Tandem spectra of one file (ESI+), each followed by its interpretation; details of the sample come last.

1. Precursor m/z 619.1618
53.9781 (I=13); 73.0659 (I=16); 95.8980 (I=14); 110.8852 (I=16); 184.1095 (I=15); 237.1812 (I=17); 253.9130 (I=18); 257.1101 (I=16); 293.0414 (I=328) C15H10NaO5+; 311.0540 (I=455) C17H11O6+; 331.0999 (I=271) C12H20NaO9+; 473.1065 (I=53) C21H22NaO11+; 512.0980 (I=18); 601.1520 (I=479) C27H30NaO14+ (H2O lost); 619.1630 (I=999) C27H32NaO15+ (precursor)
Annotation?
C27H32NaO15+; most likely C27H32O15 as [M+Na]+. No structure assigned. Estimated probability 1.00. Eluted at 217 s.

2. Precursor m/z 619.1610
272.9006 (I=23); 293.0420 (I=280) C15H10NaO5+; 311.0528 (I=279) C15H12NaO6+; 331.0994 (I=206) C12H20NaO9+; 601.1520 (I=523) C27H30NaO14+ (H2O lost); 619.1638 (I=999) C27H32NaO15+ (precursor)
Best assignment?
C27H32NaO15+; most likely C27H32O15 as [M+Na]+. No structure assigned. Estimated probability 1.00. Eluted at 218 s.

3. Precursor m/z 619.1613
293.0417 (I=314) C15H10NaO5+; 311.0519 (I=219) C15H12NaO6+; 331.1004 (I=246) C12H20NaO9+; 332.3331 (I=26); 385.8611 (I=22); 435.4148 (I=27); 454.2010 (I=24); 455.0924 (I=29); 473.1071 (I=31) C23H21O11+; 521.7250 (I=23); 601.0615 (I=43); 601.1526 (I=557) C27H30NaO14+ (H2O lost); 619.1628 (I=999) C27H32NaO15+ (precursor)
What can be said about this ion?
C27H32NaO15+; most likely C27H32O15 as [M+Na]+. No structure assigned. Estimated probability 0.99. Eluted at 219 s.

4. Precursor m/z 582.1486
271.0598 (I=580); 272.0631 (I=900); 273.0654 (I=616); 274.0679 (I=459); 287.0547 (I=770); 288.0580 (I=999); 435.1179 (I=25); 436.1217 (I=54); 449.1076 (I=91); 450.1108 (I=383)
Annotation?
Not annotated. Eluted at 220 s.

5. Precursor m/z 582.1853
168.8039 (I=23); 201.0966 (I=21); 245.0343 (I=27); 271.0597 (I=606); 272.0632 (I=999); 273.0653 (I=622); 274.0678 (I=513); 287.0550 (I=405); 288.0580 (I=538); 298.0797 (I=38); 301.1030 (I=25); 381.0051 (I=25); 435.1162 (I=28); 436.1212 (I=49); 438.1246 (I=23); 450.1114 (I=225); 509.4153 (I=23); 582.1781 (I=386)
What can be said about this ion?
No annotation. Eluted at 222 s.

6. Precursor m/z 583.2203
185.0423 (I=54) C6H10NaO5+; 259.1151 (I=119) C10H20NaO6+; 273.0655 (I=11); 347.0952 (I=92) C12H20NaO10+; 421.1674 (I=558) C16H30NaO11+; 509.1484 (I=21); 583.2205 (I=999) C22H40NaO16+ (precursor)
Annotation?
C22H40NaO16+; most likely C22H40O16 as [M+Na]+. No structure assigned. Likely class: Organooxygen compounds. Estimated probability 0.99. Eluted at 222 s.
Candidates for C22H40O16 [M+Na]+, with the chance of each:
- CCCCOC1OC(CO)C(O)C(O)C1OC1OC(CO)C(O)C(O)C1OC1OC(CO)C(O)C(O)C1O (in silico): 0.07
- CCCCOC1OC(CO)C(OC2OC(CO)C(OC3OC(CO)C(O)C(O)C3O)C(O)C2O)C(O)C1O: 0.04
- not listed: 0.89

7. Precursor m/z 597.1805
71.0497 (I=79) C4H7O+; 85.0290 (I=170) C4H5O2+; 97.9149 (I=23); 121.0286 (I=999) C7H5O2+; 123.9146 (I=22); 129.0544 (I=78); 130.9137 (I=23); 271.0595 (I=176) C15H11O5+; 287.0535 (I=69); 288.0586 (I=32); 289.0703 (I=770) C15H13O6+; 292.0793 (I=31); 303.0492 (I=31); 313.0702 (I=135) C17H13O6+; 355.0809 (I=44) C19H15O7+; 367.0815 (I=33); 397.0946 (I=48); 401.8774 (I=30); 415.1018 (I=89) C21H19O9+; 433.1121 (I=95) C21H21O10+; 570.2617 (I=31)
Which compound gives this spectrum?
C27H33O15+; most likely C27H32O15 as [M+H]+. No structure assigned. Estimated probability 0.96. Eluted at 223 s.

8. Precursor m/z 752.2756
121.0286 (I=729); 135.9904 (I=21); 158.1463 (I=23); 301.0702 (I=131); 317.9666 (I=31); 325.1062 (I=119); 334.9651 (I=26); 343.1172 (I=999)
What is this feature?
Unassigned. Eluted at 223 s.

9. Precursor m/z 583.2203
185.0418 (I=53) C6H10NaO5+; 259.1150 (I=101) C10H20NaO6+; 287.0553 (I=13); 347.0548 (I=10); 347.0947 (I=118) C12H20NaO10+; 421.1675 (I=456) C16H30NaO11+; 509.1471 (I=30) C18H30NaO15+ (C4H10O lost); 583.2205 (I=999) C22H40NaO16+ (precursor)
Annotation?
C22H40NaO16+; most likely C22H40O16 as [M+Na]+. No structure assigned. Likely class: Organooxygen compounds. Estimated probability 0.99. Eluted at 223 s.
Candidates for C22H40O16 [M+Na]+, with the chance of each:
- CCCCOC1OC(CO)C(O)C(O)C1OC1OC(CO)C(O)C(O)C1OC1OC(CO)C(O)C(O)C1O (in silico): 0.07
- CCCCOC1OC(CO)C(OC2OC(CO)C(OC3OC(CO)C(O)C(O)C3O)C(O)C2O)C(O)C1O: 0.04
- not listed: 0.89

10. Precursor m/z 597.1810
71.0497 (I=109) C4H7O+; 85.0291 (I=161) C4H5O2+; 121.0285 (I=999) C7H5O2+; 127.0389 (I=34); 129.0545 (I=60); 147.0442 (I=30); 219.0681 (I=26); 228.0757 (I=30); 234.2390 (I=21); 271.0597 (I=169) C15H11O5+; 287.0555 (I=69) C15H11O6+; 288.0581 (I=53); 289.0704 (I=675) C15H13O6+; 303.0493 (I=59) C15H11O7+; 313.0698 (I=159) C17H13O6+; 331.0799 (I=31); 337.0686 (I=27); 355.0815 (I=60) C19H15O7+; 367.0810 (I=32); 397.0906 (I=35); 415.1029 (I=88) C21H19O9+; 433.1124 (I=68) C21H21O10+
Which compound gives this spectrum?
C27H33O15+; most likely C27H32O15 as [M+H]+. No structure assigned. Estimated probability 0.95. Eluted at 224 s.

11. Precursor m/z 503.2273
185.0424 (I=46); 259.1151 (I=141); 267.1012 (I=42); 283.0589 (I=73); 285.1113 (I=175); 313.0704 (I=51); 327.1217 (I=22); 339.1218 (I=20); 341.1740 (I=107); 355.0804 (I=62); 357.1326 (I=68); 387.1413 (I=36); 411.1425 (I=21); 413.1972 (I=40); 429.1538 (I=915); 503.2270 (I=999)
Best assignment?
Unassigned. Eluted at 224 s.

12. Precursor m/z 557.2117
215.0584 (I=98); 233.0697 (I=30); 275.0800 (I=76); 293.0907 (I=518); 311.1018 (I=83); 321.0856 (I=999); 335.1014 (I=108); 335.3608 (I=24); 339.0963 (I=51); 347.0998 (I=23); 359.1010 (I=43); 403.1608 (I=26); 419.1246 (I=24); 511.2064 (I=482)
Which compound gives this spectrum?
Not annotated. Eluted at 224 s.

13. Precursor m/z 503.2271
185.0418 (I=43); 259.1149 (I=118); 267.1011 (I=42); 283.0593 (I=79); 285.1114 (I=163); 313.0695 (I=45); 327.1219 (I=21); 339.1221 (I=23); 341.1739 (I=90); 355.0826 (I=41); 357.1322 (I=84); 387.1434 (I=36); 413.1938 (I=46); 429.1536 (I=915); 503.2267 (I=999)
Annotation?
No annotation. Eluted at 225 s.

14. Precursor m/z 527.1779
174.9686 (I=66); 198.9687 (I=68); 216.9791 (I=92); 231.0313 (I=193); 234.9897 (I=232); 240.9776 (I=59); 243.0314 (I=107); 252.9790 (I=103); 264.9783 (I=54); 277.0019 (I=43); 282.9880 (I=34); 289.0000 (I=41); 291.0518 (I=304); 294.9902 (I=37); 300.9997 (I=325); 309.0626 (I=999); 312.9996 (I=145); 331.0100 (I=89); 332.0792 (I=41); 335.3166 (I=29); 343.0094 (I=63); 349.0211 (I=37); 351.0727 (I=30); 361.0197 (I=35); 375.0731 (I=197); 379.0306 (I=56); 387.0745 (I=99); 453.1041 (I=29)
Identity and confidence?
Unknown. Eluted at 225 s.

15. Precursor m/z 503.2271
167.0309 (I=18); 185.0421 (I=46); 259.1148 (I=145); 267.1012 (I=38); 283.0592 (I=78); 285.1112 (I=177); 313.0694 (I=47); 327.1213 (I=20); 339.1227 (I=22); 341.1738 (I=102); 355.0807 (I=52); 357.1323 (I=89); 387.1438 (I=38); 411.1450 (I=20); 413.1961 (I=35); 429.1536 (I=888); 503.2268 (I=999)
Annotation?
Unknown. Eluted at 226 s.

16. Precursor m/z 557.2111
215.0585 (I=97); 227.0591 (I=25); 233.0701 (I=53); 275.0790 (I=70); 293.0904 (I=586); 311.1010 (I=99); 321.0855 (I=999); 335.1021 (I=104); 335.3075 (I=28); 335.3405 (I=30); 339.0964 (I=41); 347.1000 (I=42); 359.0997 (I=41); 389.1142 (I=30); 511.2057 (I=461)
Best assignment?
No confident match or formula. Eluted at 227 s.

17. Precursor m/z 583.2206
139.0385 (I=21) C7H7O3+; 185.0421 (I=58) C6H10NaO5+; 259.1152 (I=79) C10H20NaO6+; 347.0945 (I=105) C12H20NaO10+; 421.1676 (I=522) C16H30NaO11+; 509.1473 (I=36) C18H30NaO15+ (C4H10O lost); 583.2203 (I=999) C22H40NaO16+ (precursor)
Best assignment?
C22H40NaO16+; most likely C22H40O16 as [M+Na]+. No structure assigned. Estimated probability 0.99. Eluted at 227 s.
Candidates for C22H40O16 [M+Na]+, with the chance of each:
- CCCCOC1OC(CO)C(O)C(O)C1OC1OC(CO)C(O)C(O)C1OC1OC(CO)C(O)C(O)C1O (in silico): 0.07
- CCCCOC1OC(CO)C(OC2OC(CO)C(OC3OC(CO)C(O)C(O)C3O)C(O)C2O)C(O)C1O: 0.04
- not listed: 0.89

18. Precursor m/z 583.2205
185.0419 (I=37) C6H10NaO5+; 259.1150 (I=78) C10H20NaO6+; 347.0945 (I=103) C12H20NaO10+; 421.1675 (I=509) C16H30NaO11+; 509.1477 (I=34) C18H30NaO15+ (C4H10O lost); 583.2202 (I=999) C22H40NaO16+ (precursor)
Annotation?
C22H40NaO16+; most likely C22H40O16 as [M+Na]+. No structure assigned. Estimated probability 0.99. Eluted at 228 s.
Candidates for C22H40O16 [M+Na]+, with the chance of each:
- CCCCOC1OC(CO)C(O)C(O)C1OC1OC(CO)C(O)C(O)C1OC1OC(CO)C(O)C(O)C1O (in silico): 0.07
- CCCCOC1OC(CO)C(OC2OC(CO)C(OC3OC(CO)C(O)C(O)C3O)C(O)C2O)C(O)C1O: 0.04
- not listed: 0.89

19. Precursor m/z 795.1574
177.0545 (I=227) C10H9O3+; 199.0365 (I=403) C10H8NaO3+; 215.0156 (I=34); 233.0266 (I=647) C6H10NaO8+; 283.0601 (I=37); 409.0736 (I=999) C16H18NaO11+
Identity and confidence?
Composition C32H36NaO22+; not identified further. Likely class: Organooxygen compounds. Estimated probability 0.97. Eluted at 228 s.

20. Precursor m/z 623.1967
283.0598 (I=999) C16H11O5+; 297.0756 (I=903) C17H13O5+; 315.0859 (I=144) C17H15O6+; 591.1710 (I=37); 605.1836 (I=60)
Which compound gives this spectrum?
C29H35O15+; most likely C29H34O15 as [M+H]+. No structure assigned. Estimated probability 0.98. Eluted at 229 s.

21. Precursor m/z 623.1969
283.0598 (I=999) C16H11O5+; 297.0755 (I=386) C17H13O5+; 315.0860 (I=124) C17H15O6+; 591.1725 (I=26); 605.1856 (I=27)
What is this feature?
Composition C29H35O15+; not identified further. Estimated probability 0.99. Eluted at 230 s.

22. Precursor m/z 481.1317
177.0549 (I=28) C10H9O3+; 185.0424 (I=16); 215.0672 (I=30) C11H12NaO3+; 227.0522 (I=57) C8H12NaO6+; 232.0704 (I=113) C11H13NaO4+•; 233.0784 (I=127) C11H14NaO4+; 264.7775 (I=11); 271.0422 (I=76) C9H12NaO8+; 319.0438 (I=31); 395.1314 (I=86) C17H24NaO9+ (C3H2O3 lost); 419.1342 (I=14); 437.1414 (I=526) C19H26NaO10+ (CO2 lost); 481.1313 (I=999) C20H26NaO12+ (precursor)
What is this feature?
C20H26NaO12+; most likely C20H26O12 as [M+Na]+. No structure assigned. Estimated probability 0.96. Eluted at 231 s.
Candidates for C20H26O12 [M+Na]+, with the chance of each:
- COc1cc(C=CCO)cc(OC)c1OC1OC(COC(=O)CC(=O)O)C(O)C(O)C1O (in silico): 0.20
- not listed: 0.80

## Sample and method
Organism: Arisaema triphyllum
Mass spectrometer: Orbitrap Fusion
Study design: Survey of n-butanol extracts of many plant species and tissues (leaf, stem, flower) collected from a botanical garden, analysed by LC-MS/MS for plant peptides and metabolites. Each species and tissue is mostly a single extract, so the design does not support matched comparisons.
Setting: botanical garden, adult live plants
Material: flower
Dataset: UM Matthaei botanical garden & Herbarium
